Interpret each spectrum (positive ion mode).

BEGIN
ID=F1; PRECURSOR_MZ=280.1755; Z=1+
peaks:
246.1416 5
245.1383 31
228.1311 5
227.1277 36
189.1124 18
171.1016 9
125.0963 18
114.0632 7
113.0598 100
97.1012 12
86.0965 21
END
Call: Composition C12H26NO6+; not identified further. Confidence 1.00. Retention time: 2.9 min.
Fragment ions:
245.1383: C12H21O5+ (H2O + NH3 lost)
227.1277: C12H19O4+ (2 H2O + NH3 lost)
189.1124: C9H17O4+ (C3H9NO2 lost)
171.1016: C9H15O3+ (C3H11NO3 lost)
125.0963: C8H13O+ (C4H13NO5 lost)
113.0598: C6H9O2+ (C6H17NO4 lost)
97.1012: C7H13+ (C5H13NO6 lost)

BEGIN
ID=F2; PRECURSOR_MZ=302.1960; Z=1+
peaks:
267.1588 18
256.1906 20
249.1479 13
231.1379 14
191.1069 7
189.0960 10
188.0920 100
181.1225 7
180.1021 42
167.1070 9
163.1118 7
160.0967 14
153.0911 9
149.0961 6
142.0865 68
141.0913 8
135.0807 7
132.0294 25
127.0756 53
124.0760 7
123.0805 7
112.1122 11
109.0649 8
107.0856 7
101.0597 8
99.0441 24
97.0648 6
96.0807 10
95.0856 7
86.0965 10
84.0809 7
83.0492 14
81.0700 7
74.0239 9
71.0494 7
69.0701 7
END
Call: Likely formula C15H27NO5 ([M+H]+, ion C15H28NO5+). Class: Carboxylic acids and derivatives. Confidence 0.92. Retention time: 2.9 min.
Fragment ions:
267.1588: C15H23O4+ (H2O + NH3 lost)
256.1906: C14H26NO3+ (CH2O2 lost)
249.1479: C15H21O3+ (2 H2O + NH3 lost)
231.1379: C15H19O2+ (H9NO3 lost)
191.1069: C12H15O2+ (C3H13NO3 lost)
188.0920: C8H14NO4+ (C7H14O lost)
181.1225: C11H17O2+ (C4H11NO3 lost)
167.1070: C10H15O2+ (C5H13NO3 lost)
163.1118: C11H15O+ (C4H13NO4 lost)
160.0967: C7H14NO3+ (C8H14O2 lost)
153.0911: C9H13O2+ (C6H15NO3 lost)
149.0961: C10H13O+ (C5H15NO4 lost)
142.0865: C7H12NO2+ (C8H16O3 lost)
141.0913: C8H13O2+ (C7H15NO3 lost)
135.0807: C9H11O+ (C6H17NO4 lost)
132.0294: C4H6NO4+ (C11H22O lost)
127.0756: C7H11O2+ (C8H17NO3 lost)
124.0760: C7H10NO+ (C8H18O4 lost)
123.0805: C8H11O+ (C7H17NO4 lost)
112.1122: C7H14N+ (C8H14O5 lost)
109.0649: C7H9O+ (C8H19NO4 lost)
107.0856: C8H11+ (C7H17NO5 lost)
101.0597: C5H9O2+
99.0441: C5H7O2+
97.0648: C6H9O+
96.0807: C6H10N+
95.0856: C7H11+
86.0965: C5H12N+
84.0809: C5H10N+
83.0492: C5H7O+
81.0700: C6H9+
74.0239: C2H4NO2+
71.0494: C4H7O+
69.0701: C5H9+

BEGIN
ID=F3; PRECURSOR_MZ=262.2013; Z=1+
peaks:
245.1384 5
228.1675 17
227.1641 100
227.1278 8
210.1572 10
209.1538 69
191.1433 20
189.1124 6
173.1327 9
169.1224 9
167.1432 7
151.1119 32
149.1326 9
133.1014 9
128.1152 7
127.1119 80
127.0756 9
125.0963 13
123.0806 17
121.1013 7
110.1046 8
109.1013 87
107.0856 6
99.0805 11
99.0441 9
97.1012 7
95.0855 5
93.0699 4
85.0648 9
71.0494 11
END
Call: Likely formula C13H24O4 ([M+NH4]+, ion C13H28NO4+). Confidence 0.99. Retention time: 2.8 min.
Fragment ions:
227.1641: C13H23O3+ (H2O + NH3 lost)
209.1538: C13H21O2+ (2 H2O + NH3 lost)
191.1433: C13H19O+ (H9NO3 lost)
189.1124: C9H17O4+ (C4H11N lost)
173.1327: C13H17+ (H11NO4 lost)
169.1224: C10H17O2+ (C3H11NO2 lost)
167.1432: C11H19O+ (C2H9NO3 lost)
151.1119: C10H15O+ (C3H13NO3 lost)
149.1326: C11H17+ (C2H11NO4 lost)
133.1014: C10H13+ (C3H15NO4 lost)
127.1119: C8H15O+ (C5H13NO3 lost)
127.0756: C7H11O2+ (C6H17NO2 lost)
125.0963: C8H13O+ (C5H15NO3 lost)
123.0806: C8H11O+ (C5H17NO3 lost)
121.1013: C9H13+ (C4H15NO4 lost)
109.1013: C8H13+ (C5H15NO4 lost)
107.0856: C8H11+ (C5H17NO4 lost)
99.0805: C6H11O+ (C7H17NO3 lost)
99.0441: C5H7O2+ (C8H21NO2 lost)
97.1012: C7H13+ (C6H15NO4 lost)
95.0855: C7H11+ (C6H17NO4 lost)
93.0699: C7H9+ (C6H19NO4 lost)
85.0648: C5H9O+ (C8H19NO3 lost)
71.0494: C4H7O+ (C9H21NO3 lost)
Ranked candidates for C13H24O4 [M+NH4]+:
CC(=O)CCC(O)C1(C)CCC(C(C)(C)O)O1 0.11
not listed 0.89

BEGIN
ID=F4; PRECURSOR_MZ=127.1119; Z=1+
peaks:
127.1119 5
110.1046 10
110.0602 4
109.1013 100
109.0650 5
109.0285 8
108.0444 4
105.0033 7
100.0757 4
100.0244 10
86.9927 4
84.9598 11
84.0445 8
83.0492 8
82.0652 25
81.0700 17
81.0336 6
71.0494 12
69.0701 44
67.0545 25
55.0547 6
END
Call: Composition C8H15O+; not identified further. Confidence 1.00. Retention time: 2.8 min.
Fragment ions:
127.1119: precursor
109.1013: C8H13+ (H2O lost)
83.0492: C5H7O+ (C3H8 lost)
81.0700: C6H9+ (C2H6O lost)
71.0494: C4H7O+ (C4H8 lost)
69.0701: C5H9+ (C3H6O lost)
67.0545: C5H7+ (C3H8O lost)
55.0547: C4H7+ (C4H8O lost)
Ranked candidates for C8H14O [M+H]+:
sulcatone, CC(=O)CCC=C(C)C 0.17
5-Octen-2-one, CCC=CCCC(C)=O 0.05
5-Methyl-5-hepten-2-one, CC=C(C)CCC(C)=O 0.05
not listed 0.73

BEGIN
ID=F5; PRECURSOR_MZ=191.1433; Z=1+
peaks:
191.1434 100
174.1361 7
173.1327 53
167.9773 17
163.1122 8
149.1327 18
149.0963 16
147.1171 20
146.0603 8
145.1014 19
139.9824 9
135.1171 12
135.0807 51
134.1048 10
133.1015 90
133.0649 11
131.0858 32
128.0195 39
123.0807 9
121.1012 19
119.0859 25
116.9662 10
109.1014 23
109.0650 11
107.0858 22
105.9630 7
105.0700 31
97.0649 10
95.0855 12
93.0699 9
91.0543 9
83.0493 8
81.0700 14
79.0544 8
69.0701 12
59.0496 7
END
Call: Composition C13H19O+; not identified further. Confidence 1.00. Retention time: 2.9 min.
Fragment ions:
191.1434: precursor
173.1327: C13H17+ (H2O lost)
163.1122: C11H15O+ (C2H4 lost)
149.1327: C11H17+ (C2H2O lost)
149.0963: C10H13O+ (C3H6 lost)
147.1171: C11H15+ (C2H4O lost)
145.1014: C11H13+ (C2H6O lost)
135.1171: C10H15+ (C3H4O lost)
135.0807: C9H11O+ (C4H8 lost)
133.1015: C10H13+ (C3H6O lost)
133.0649: C9H9O+ (C4H10 lost)
131.0858: C10H11+ (C3H8O lost)
123.0807: C8H11O+ (C5H8 lost)
121.1012: C9H13+ (C4H6O lost)
119.0859: C9H11+ (C4H8O lost)
109.1014: C8H13+ (C5H6O lost)
109.0650: C7H9O+ (C6H10 lost)
107.0858: C8H11+ (C5H8O lost)
105.0700: C8H9+ (C5H10O lost)
97.0649: C6H9O+ (C7H10 lost)
95.0855: C7H11+ (C6H8O lost)
93.0699: C7H9+ (C6H10O lost)
91.0543: C7H7+ (C6H12O lost)
83.0493: C5H7O+ (C8H12 lost)
81.0700: C6H9+ (C7H10O lost)
79.0544: C6H7+ (C7H12O lost)
69.0701: C5H9+ (C8H10O lost)
59.0496: C3H7O+ (C10H12 lost)

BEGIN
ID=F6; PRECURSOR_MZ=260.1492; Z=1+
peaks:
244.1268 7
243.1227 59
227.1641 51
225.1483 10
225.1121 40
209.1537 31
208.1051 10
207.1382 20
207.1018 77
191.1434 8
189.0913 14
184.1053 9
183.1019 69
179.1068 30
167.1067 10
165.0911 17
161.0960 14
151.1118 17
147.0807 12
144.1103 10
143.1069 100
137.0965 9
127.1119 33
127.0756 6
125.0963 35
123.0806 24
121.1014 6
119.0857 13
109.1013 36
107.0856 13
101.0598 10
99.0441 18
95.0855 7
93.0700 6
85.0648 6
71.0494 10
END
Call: Likely formula C12H18O5 ([M+NH4]+, ion C12H22NO5+). Confidence 0.97. Retention time: 2.8 min.
Fragment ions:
243.1227: C12H19O5+ (NH3 lost)
225.1121: C12H17O4+ (H2O + NH3 lost)
207.1018: C12H15O3+ (2 H2O + NH3 lost)
189.0913: C12H13O2+ (H9NO3 lost)
183.1019: C10H15O3+ (C2H7NO2 lost)
179.1068: C11H15O2+ (CH7NO3 lost)
167.1067: C10H15O2+ (C2H7NO3 lost)
165.0911: C10H13O2+ (C2H9NO3 lost)
161.0960: C11H13O+ (CH9NO4 lost)
151.1118: C10H15O+ (C2H7NO4 lost)
147.0807: C10H11O+ (C2H11NO4 lost)
143.1069: C8H15O2+ (C4H7NO3 lost)
137.0965: C9H13O+ (C3H9NO4 lost)
127.1119: C8H15O+ (C4H7NO4 lost)
127.0756: C7H11O2+ (C5H11NO3 lost)
125.0963: C8H13O+ (C4H9NO4 lost)
123.0806: C8H11O+ (C4H11NO4 lost)
121.1014: C9H13+ (C3H9NO5 lost)
119.0857: C9H11+ (C3H11NO5 lost)
109.1013: C8H13+ (C4H9NO5 lost)
107.0856: C8H11+ (C4H11NO5 lost)
101.0598: C5H9O2+ (C7H13NO3 lost)
99.0441: C5H7O2+ (C7H15NO3 lost)
95.0855: C7H11+ (C5H11NO5 lost)
93.0700: C7H9+ (C5H13NO5 lost)
85.0648: C5H9O+ (C7H13NO4 lost)
71.0494: C4H7O+ (C8H15NO4 lost)

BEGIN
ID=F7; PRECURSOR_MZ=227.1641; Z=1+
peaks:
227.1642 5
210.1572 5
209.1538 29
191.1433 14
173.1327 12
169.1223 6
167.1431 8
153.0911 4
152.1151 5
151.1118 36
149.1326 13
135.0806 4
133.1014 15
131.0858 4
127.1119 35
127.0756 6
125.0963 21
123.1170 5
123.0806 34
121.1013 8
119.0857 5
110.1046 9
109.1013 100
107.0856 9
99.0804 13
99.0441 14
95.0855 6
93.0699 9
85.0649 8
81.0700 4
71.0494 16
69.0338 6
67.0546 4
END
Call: Composition C13H23O3+; not identified further. Confidence 1.00. Retention time: 2.9 min.
Fragment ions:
227.1642: precursor
209.1538: C13H21O2+ (H2O lost)
191.1433: C13H19O+ (2 H2O lost)
173.1327: C13H17+ (3 H2O lost)
169.1223: C10H17O2+ (C3H6O lost)
167.1431: C11H19O+ (C2H4O2 lost)
153.0911: C9H13O2+ (C4H10O lost)
151.1118: C10H15O+ (C3H8O2 lost)
149.1326: C11H17+ (C2H6O3 lost)
133.1014: C10H13+ (C3H10O3 lost)
131.0858: C10H11+ (C3H12O3 lost)
127.1119: C8H15O+ (C5H8O2 lost)
127.0756: C7H11O2+ (C6H12O lost)
125.0963: C8H13O+ (C5H10O2 lost)
123.1170: C9H15+ (C4H8O3 lost)
123.0806: C8H11O+ (C5H12O2 lost)
121.1013: C9H13+ (C4H10O3 lost)
119.0857: C9H11+ (C4H12O3 lost)
109.1013: C8H13+ (C5H10O3 lost)
107.0856: C8H11+ (C5H12O3 lost)
99.0804: C6H11O+ (C7H12O2 lost)
99.0441: C5H7O2+ (C8H16O lost)
95.0855: C7H11+ (C6H12O3 lost)
93.0699: C7H9+ (C6H14O3 lost)
85.0649: C5H9O+ (C8H14O2 lost)
81.0700: C6H9+ (C7H14O3 lost)
71.0494: C4H7O+ (C9H16O2 lost)
69.0338: C4H5O+ (C9H18O2 lost)
67.0546: C5H7+ (C8H16O3 lost)

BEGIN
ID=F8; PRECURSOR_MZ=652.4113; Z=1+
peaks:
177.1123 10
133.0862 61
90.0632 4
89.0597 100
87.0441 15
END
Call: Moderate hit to HO-PEG14-OH, O(CCOCCOCCOCCO)CCOCCOCCOCCOCCOCCOCCOCCOCCOCCO; C28H58O15 as [M+NH4]+. The formula is firmer than the structure. Retention time: 2.9 min.
Fragment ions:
177.1123: C8H17O4+
133.0862: C6H13O3+
89.0597: C4H9O2+
87.0441: C4H7O2+

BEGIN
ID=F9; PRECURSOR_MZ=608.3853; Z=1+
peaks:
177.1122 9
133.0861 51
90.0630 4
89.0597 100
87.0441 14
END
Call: C26H54O14, [M+NH4]+: HO-PEG13-OH or an isomer (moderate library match). OCCOCCOCCOCCOCCOCCOCCOCCOCCOCCOCCOCCOCCO. Retention time: 2.8 min.
Fragment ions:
177.1122: C8H17O4+
133.0861: C6H13O3+
89.0597: C4H9O2+
87.0441: C4H7O2+

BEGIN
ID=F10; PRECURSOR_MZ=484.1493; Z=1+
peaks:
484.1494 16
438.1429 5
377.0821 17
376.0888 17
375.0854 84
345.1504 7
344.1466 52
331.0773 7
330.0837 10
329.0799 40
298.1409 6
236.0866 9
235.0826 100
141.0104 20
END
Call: No annotation. Retention time: 2.9 min.

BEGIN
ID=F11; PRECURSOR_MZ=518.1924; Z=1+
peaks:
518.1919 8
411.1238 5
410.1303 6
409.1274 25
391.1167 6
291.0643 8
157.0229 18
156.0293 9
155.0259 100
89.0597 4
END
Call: No annotation. Retention time: 2.9 min.

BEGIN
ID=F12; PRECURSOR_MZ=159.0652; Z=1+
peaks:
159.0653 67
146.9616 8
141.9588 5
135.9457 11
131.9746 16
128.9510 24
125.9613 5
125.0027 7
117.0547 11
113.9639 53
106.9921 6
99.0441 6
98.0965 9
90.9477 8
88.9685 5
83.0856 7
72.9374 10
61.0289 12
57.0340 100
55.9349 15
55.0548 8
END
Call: Composition C7H11O4+; not identified further. Confidence 0.93. Retention time: 2.9 min.
Fragment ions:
159.0653: precursor
117.0547: C5H9O3+ (C2H2O lost)
99.0441: C5H7O2+ (C2H4O2 lost)
61.0289: C2H5O2+ (C5H6O2 lost)
57.0340: C3H5O+ (C4H6O3 lost)
55.0548: C4H7+ (C3H4O4 lost)
Ranked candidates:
[(E)-3-acetyloxyprop-2-enyl] acetate, CC(=O)OC=CCOC(C)=O as [M+H]+ 0.08
2-acetyloxyprop-1-enyl acetate, CC(=O)OC=C(C)OC(C)=O as [M+H]+ 0.07
Glyceryl diacetate, CC(=O)OCC(CO)OC(C)=O as [M+H-H2O]+ 0.05
not listed 0.80

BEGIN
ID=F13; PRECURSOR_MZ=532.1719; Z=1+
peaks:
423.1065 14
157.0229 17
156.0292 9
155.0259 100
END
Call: Unknown. Retention time: 2.9 min.

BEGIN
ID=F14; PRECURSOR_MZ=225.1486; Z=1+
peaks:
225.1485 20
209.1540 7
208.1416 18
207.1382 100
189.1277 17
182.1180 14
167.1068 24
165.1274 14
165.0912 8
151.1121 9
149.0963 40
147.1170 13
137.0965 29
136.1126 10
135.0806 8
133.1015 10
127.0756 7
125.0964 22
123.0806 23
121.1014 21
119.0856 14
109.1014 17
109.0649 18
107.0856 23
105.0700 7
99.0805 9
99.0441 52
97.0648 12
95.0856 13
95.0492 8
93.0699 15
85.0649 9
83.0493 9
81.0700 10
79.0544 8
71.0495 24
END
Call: Composition C13H21O3+; not identified further. Confidence 1.00. Retention time: 3.0 min.
Fragment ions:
225.1485: precursor
207.1382: C13H19O2+ (H2O lost)
189.1277: C13H17O+ (2 H2O lost)
167.1068: C10H15O2+ (C3H6O lost)
165.1274: C11H17O+ (C2H4O2 lost)
165.0912: C10H13O2+ (C3H8O lost)
151.1121: C10H15O+ (C3H6O2 lost)
149.0963: C10H13O+ (C3H8O2 lost)
147.1170: C11H15+ (C2H6O3 lost)
137.0965: C9H13O+ (C4H8O2 lost)
135.0806: C9H11O+ (C4H10O2 lost)
133.1015: C10H13+ (C3H8O3 lost)
127.0756: C7H11O2+ (C6H10O lost)
125.0964: C8H13O+ (C5H8O2 lost)
123.0806: C8H11O+ (C5H10O2 lost)
121.1014: C9H13+ (C4H8O3 lost)
119.0856: C9H11+ (C4H10O3 lost)
109.1014: C8H13+ (C5H8O3 lost)
109.0649: C7H9O+ (C6H12O2 lost)
107.0856: C8H11+ (C5H10O3 lost)
105.0700: C8H9+ (C5H12O3 lost)
99.0805: C6H11O+ (C7H10O2 lost)
99.0441: C5H7O2+ (C8H14O lost)
97.0648: C6H9O+ (C7H12O2 lost)
95.0856: C7H11+ (C6H10O3 lost)
95.0492: C6H7O+ (C7H14O2 lost)
93.0699: C7H9+ (C6H12O3 lost)
85.0649: C5H9O+ (C8H12O2 lost)
83.0493: C5H7O+ (C8H14O2 lost)
81.0700: C6H9+ (C7H12O3 lost)
79.0544: C6H7+ (C7H14O3 lost)
71.0495: C4H7O+ (C9H14O2 lost)

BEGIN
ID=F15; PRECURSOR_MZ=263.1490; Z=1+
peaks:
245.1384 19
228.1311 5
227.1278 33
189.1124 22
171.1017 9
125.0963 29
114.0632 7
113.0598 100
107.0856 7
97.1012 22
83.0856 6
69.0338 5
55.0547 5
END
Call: Likely formula C12H22O6 ([M+H]+, ion C12H23O6+). Confidence 0.99. Retention time: 2.9 min.
Fragment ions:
245.1384: C12H21O5+ (H2O lost)
227.1278: C12H19O4+ (2 H2O lost)
189.1124: C9H17O4+ (C3H6O2 lost)
171.1017: C9H15O3+ (C3H8O3 lost)
125.0963: C8H13O+ (C4H10O5 lost)
113.0598: C6H9O2+ (C6H14O4 lost)
107.0856: C8H11+ (C4H12O6 lost)
97.1012: C7H13+ (C5H10O6 lost)
83.0856: C6H11+ (C6H12O6 lost)
69.0338: C4H5O+ (C8H18O5 lost)
55.0547: C4H7+

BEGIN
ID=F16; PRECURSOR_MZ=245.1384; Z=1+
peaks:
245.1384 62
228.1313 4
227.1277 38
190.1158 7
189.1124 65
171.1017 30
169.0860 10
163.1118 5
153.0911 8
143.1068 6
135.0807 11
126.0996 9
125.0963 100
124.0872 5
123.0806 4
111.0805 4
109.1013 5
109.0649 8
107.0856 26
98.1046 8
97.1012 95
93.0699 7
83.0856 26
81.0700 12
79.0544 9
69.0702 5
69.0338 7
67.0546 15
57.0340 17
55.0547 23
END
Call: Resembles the [M+H]+ spectrum of Azelaic acid (O=C(O)CCCCCCCC(=O)O, m/z 189.1121); the precursor differs by +C3H4O. Formula C12H20O5, [M+H]+. The scaffold is a hypothesis. Possibly an in-source product of F15. Retention time: 2.9 min.
Fragment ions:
245.1384: precursor
227.1277: C12H19O4+ (H2O lost)
189.1124: C9H17O4+ (C3H4O lost)
171.1017: C9H15O3+ (C3H6O2 lost)
163.1118: C11H15O+ (CH6O4 lost)
153.0911: C9H13O2+ (C3H8O3 lost)
143.1068: C8H15O2+ (C4H6O3 lost)
135.0807: C9H11O+ (C3H10O4 lost)
125.0963: C8H13O+ (C4H8O4 lost)
123.0806: C8H11O+ (C4H10O4 lost)
111.0805: C7H11O+ (C5H10O4 lost)
109.1013: C8H13+ (C4H8O5 lost)
107.0856: C8H11+ (C4H10O5 lost)
97.1012: C7H13+ (C5H8O5 lost)
93.0699: C7H9+ (C5H12O5 lost)
83.0856: C6H11+ (C6H10O5 lost)
81.0700: C6H9+ (C6H12O5 lost)
79.0544: C6H7+ (C6H14O5 lost)
69.0702: C5H9+ (C7H12O5 lost)
69.0338: C4H5O+ (C8H16O4 lost)
67.0546: C5H7+ (C7H14O5 lost)
55.0547: C4H7+ (C8H14O5 lost)

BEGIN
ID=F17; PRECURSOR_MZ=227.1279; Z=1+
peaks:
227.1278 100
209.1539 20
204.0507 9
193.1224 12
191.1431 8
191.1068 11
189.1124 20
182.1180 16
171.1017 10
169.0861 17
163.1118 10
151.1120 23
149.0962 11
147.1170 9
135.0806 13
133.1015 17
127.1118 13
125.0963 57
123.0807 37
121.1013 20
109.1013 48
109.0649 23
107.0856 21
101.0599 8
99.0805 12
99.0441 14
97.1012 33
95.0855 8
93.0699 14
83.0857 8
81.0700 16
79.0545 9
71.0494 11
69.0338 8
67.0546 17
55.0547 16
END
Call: The ion is best explained as C12H19O4+. Co-elutes with F15, which gives this ion as a fragment: possibly formed in the source. Retention time: 3.0 min.
Fragment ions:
227.1278: precursor
191.1068: C12H15O2+ (2 H2O lost)
189.1124: C9H17O4+ (C3H2 lost)
171.1017: C9H15O3+ (C3H4O lost)
169.0861: C9H13O3+ (C3H6O lost)
163.1118: C11H15O+ (CH2O2 + H2O lost)
151.1120: C10H15O+ (C2H4O3 lost)
149.0962: C10H13O+ (C2H6O3 lost)
147.1170: C11H15+ (CH4O4 lost)
135.0806: C9H11O+ (C3H8O3 lost)
133.1015: C10H13+ (C2H6O4 lost)
127.1118: C8H15O+ (C4H4O3 lost)
125.0963: C8H13O+ (C4H6O3 lost)
123.0807: C8H11O+ (C4H8O3 lost)
121.1013: C9H13+ (C3H6O4 lost)
109.1013: C8H13+ (C4H6O4 lost)
109.0649: C7H9O+ (C5H10O3 lost)
107.0856: C8H11+ (C4H8O4 lost)
101.0599: C5H9O2+ (C7H10O2 lost)
99.0805: C6H11O+ (C6H8O3 lost)
99.0441: C5H7O2+ (C7H12O2 lost)
97.1012: C7H13+ (C5H6O4 lost)
95.0855: C7H11+ (C5H8O4 lost)
93.0699: C7H9+ (C5H10O4 lost)
83.0857: C6H11+ (C6H8O4 lost)
81.0700: C6H9+ (C6H10O4 lost)
79.0545: C6H7+ (C6H12O4 lost)
71.0494: C4H7O+ (C8H12O3 lost)
69.0338: C4H5O+ (C8H14O3 lost)
67.0546: C5H7+ (C7H12O4 lost)
55.0547: C4H7+ (C8H12O4 lost)

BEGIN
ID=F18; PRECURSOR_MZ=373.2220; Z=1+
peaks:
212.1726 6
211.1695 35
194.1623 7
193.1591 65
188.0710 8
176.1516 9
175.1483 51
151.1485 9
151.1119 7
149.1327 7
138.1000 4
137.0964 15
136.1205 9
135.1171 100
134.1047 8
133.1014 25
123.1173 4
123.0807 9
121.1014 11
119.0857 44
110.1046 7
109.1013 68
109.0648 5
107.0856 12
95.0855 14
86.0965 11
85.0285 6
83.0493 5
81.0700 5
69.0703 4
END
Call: [M+H]+ of C19H32O7; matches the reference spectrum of CC1=C(CCC(C)OC2OC(CO)C(O)C(O)C2O)C(C)(C)CC(=O)C1. No standard was run, so an isomer is possible. Retention time: 2.9 min.
Fragment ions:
211.1695: C13H23O2+ (C6H10O5 lost)
193.1591: C13H21O+ (C6H12O6 lost)
175.1483: C13H19+ (C6H14O7 lost)
151.1485: C11H19+
151.1119: C10H15O+
149.1327: C11H17+
137.0964: C9H13O+
135.1171: C10H15+
133.1014: C10H13+
123.1173: C9H15+
123.0807: C8H11O+
121.1014: C9H13+
119.0857: C9H11+
109.1013: C8H13+
109.0648: C7H9O+
107.0856: C8H11+
95.0855: C7H11+
85.0285: C4H5O2+
83.0493: C5H7O+
81.0700: C6H9+

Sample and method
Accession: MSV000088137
